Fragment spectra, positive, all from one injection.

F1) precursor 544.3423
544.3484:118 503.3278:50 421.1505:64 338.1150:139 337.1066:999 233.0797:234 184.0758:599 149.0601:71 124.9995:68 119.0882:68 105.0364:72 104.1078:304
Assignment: Fragment formulas: 149.0601 C9H9O2+, 104.1078 C5H14NO+. lysophosphatidylcholine; LPC 20:4; C28H50NO7P; [M+H]+. Retention 6.4 min.

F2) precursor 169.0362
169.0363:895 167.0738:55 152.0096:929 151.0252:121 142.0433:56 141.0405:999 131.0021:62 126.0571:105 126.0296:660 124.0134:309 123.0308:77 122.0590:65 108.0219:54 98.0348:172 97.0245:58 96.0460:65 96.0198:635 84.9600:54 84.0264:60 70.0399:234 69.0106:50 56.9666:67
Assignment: The precursor loses CO (carbon monoxide) to 141.0405. C5H4N4O3, [M+H]+: Uric acid or an isomer (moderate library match). O=c1[nH]c(=O)c2[nH]c(=O)[nH]c2[nH]1. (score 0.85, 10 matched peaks). Retention 0.3 min.

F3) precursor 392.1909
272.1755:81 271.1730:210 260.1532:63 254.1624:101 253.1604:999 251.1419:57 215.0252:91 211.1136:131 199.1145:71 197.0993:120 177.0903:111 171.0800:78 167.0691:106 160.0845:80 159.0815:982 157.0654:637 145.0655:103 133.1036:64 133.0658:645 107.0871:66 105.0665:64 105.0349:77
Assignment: Peaks explained: 253.1604 C18H21O+, 159.0815 C11H11O+, 133.0658 C9H9O+. The ion is C21H30NO4S+. Retention 3.4 min.

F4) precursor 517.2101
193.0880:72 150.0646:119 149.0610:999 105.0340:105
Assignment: The ion is C27H33O10+. This ion alone may not settle the call. Retention 6.5 min.

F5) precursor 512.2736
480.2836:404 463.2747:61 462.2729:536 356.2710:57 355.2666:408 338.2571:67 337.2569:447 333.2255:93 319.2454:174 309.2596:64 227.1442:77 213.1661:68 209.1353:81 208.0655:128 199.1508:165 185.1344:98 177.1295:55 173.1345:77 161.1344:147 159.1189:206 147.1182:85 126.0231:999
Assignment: Fragment formulas: 159.1189 C12H15+, 126.0231 C2H8NO3S+. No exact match. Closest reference: taurohyocholic acid, CC(CCC(=O)NCCS(=O)(=O)O)C1CCC2C3C(O)C(O)C4CC(O)CCC4(C)C3CCC12C ([M+H-H2O]+ 498.2884), shifted by +13.9793 (+O -H2). Ion formula C26H42NO7S+. Most simply CH2 oxidized to a carbonyl, position undetermined. Retention 4.2 min.

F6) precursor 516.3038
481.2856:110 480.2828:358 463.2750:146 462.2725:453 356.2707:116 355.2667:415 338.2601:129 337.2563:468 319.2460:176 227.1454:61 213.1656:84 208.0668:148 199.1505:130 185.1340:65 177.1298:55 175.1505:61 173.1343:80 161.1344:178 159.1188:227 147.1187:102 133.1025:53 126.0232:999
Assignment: C26H45NO7S, seen as [M+H]+. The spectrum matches taurohyocholic acid, CC(CCC(=O)NCCS(=O)(=O)O)C1CCC2C3C(O)C(O)C4CC(O)CCC4(C)C3CCC12C (MSI level 2). Retention 4.2 min.

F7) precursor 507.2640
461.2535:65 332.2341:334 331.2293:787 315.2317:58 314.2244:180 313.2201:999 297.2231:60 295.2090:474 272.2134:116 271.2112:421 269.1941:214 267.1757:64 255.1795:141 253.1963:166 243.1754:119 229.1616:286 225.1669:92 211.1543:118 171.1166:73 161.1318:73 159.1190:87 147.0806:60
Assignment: Main product ions: 331.2293 C21H31O3+, 313.2201 C21H29O2+, 295.2090 C21H27O+. Likely formula C27H38O9 ([M+H]+, ion C27H39O9+). Retention 4.4 min.
Chance of each structure for C27H38O9 [M+H]+: 11-Hydroxyprogesterone 11-glucuronide, CC(=O)C1CCC2C3CCC4=CC(=O)CCC4(C)C3C(OC3OC(C(=O)O)C(O)C(O)C3O)CC12C (47%) | CC(=O)C1(OC2OC(C(=O)O)C(O)C(O)C2O)CCC2C3CCC4=CC(=O)CCC4(C)C3CCC21C (in silico) (3%) | something else (50%)

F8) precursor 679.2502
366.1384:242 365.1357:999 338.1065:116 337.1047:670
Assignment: Not annotated. Retention 2.3 min.

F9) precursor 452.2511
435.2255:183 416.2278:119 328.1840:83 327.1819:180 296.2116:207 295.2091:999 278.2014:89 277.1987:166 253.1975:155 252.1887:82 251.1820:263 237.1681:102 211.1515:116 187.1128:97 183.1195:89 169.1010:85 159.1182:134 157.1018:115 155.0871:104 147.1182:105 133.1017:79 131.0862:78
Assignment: Fragments: 435.2255 C24H35O5S+, 327.1819 C21H27OS+, 159.1182 C12H15+. Likely formula C24H37NO5S ([M+H]+, ion C24H38NO5S+). Retention 4.5 min.

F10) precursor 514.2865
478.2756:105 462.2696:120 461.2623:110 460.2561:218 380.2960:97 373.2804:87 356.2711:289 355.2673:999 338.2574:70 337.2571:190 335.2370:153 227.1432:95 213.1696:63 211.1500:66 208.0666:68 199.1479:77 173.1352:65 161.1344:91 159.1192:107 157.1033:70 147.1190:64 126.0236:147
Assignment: Likely formula C26H43NO7S ([M+H]+, ion C26H44NO7S+). Retention 4.4 min.
Chance of each structure for C26H43NO7S [M+H]+: 7-oxo-taurodeoxycholate, CC(CCC(=O)NCCS(=O)(=O)O)C1CCC2C3C(=O)CC4CC(O)CCC4(C)C3CC(O)C12C (9%) | CC(CCC(=O)NCCS(=O)(=O)O)C1CCC23C4C(CC(O)C12C)C1(C)CCC(O)CC1CC43O (3%) | something else (88%)

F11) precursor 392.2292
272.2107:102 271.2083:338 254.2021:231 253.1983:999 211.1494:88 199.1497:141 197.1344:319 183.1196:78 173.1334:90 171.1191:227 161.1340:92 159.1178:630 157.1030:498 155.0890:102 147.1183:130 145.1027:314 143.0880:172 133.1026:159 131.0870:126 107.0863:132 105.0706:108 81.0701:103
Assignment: Tentative composition C22H34NO3S+. Retention 4.0 min.

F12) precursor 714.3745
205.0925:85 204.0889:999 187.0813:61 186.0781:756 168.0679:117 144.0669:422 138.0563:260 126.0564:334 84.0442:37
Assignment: Main product ions: 204.0889 C8H14NO5+, 186.0781 C8H12NO4+, 168.0679 C8H10NO3+, 144.0669 C6H10NO3+, 138.0563 C7H8NO2+, 126.0564 C6H8NO2+. The ion is C35H56NO14+. Retention 4.5 min.

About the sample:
Sample origin: Homo sapiens
Instrument: maXis
Preparation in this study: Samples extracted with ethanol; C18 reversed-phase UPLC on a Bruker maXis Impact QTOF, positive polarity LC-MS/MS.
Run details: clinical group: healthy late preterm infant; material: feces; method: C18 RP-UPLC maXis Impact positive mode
